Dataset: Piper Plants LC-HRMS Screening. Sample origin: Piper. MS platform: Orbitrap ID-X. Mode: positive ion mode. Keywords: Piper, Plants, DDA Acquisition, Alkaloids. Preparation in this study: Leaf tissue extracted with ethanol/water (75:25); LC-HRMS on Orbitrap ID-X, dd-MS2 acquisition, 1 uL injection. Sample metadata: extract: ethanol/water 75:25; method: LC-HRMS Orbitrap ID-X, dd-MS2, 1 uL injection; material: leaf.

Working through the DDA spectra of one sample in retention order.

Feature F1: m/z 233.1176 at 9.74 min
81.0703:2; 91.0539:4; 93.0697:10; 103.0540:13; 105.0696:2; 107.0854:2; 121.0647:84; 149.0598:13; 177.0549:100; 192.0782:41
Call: The ion is C14H17O3+.

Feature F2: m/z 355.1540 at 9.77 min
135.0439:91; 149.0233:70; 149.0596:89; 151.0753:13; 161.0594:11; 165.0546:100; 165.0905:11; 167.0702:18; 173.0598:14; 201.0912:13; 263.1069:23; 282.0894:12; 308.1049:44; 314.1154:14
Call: The ion is C21H23O5+.

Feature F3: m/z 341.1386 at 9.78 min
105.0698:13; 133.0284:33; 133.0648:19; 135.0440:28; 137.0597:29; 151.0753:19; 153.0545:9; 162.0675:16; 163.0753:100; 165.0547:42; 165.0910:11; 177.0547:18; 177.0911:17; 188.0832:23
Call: The ion is C20H21O5+.

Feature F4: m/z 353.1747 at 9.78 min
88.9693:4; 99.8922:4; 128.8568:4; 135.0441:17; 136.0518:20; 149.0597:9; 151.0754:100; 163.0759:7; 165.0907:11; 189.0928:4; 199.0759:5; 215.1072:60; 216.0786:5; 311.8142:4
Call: The ion is C22H25O4+.

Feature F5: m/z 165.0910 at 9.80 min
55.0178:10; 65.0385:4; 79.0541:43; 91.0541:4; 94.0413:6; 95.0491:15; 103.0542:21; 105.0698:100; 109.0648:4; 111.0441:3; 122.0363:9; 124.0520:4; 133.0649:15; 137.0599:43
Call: The ion is C10H13O2+. Class: Phenols.

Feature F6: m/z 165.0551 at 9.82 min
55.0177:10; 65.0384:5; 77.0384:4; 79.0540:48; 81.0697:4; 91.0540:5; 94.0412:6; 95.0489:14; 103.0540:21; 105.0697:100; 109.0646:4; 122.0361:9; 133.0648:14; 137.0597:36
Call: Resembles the [M+H-H2O]+ spectrum of 1-acetyl-2,4-dimethoxybenzene (COc1ccc(C(C)=O)c(OC)c1, m/z 163.0754); the precursor differs by +O -CH2. 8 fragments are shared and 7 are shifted. Ion formula C9H9O3+. Treat the relationship as a lead only. Possibly an in-source product of F2.

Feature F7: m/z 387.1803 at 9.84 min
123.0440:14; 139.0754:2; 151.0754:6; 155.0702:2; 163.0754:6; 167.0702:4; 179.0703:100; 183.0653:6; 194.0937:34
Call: The ion is C22H27O6+.

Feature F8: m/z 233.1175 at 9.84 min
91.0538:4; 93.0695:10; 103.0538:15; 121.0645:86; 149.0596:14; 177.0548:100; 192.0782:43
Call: The ion is C14H17O3+.

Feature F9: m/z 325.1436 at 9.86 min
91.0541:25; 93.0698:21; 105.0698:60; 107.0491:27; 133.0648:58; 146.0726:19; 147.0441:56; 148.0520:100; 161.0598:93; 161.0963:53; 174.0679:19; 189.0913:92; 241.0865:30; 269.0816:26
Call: The ion is C20H21O4+.

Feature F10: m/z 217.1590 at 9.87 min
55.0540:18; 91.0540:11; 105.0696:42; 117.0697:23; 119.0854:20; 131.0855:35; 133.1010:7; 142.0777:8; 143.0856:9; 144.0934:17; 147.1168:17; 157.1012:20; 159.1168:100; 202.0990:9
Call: The ion is C15H21O+.

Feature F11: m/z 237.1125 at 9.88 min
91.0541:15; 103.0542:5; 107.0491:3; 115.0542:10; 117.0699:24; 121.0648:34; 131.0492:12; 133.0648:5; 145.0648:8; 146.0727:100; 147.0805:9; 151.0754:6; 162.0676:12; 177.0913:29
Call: Ion C13H17O4+, likely [M+H]+ of C13H16O4; structure open. Class: Benzene and substituted derivatives.
Structure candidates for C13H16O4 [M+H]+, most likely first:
- 3,4-dimethoxycinnamyl acetate, COc1ccc(C=CCOC(C)=O)cc1OC (0.14)
- [(E)-3-(2,4-dimethoxyphenyl)prop-2-enyl] acetate, COc1ccc(C=CCOC(C)=O)c(OC)c1 (0.07)
- none of these (0.79)

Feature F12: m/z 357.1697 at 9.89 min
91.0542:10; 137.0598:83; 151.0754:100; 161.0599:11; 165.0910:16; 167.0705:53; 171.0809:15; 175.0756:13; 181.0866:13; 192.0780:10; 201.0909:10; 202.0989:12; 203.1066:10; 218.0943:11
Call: The ion is C21H25O5+.
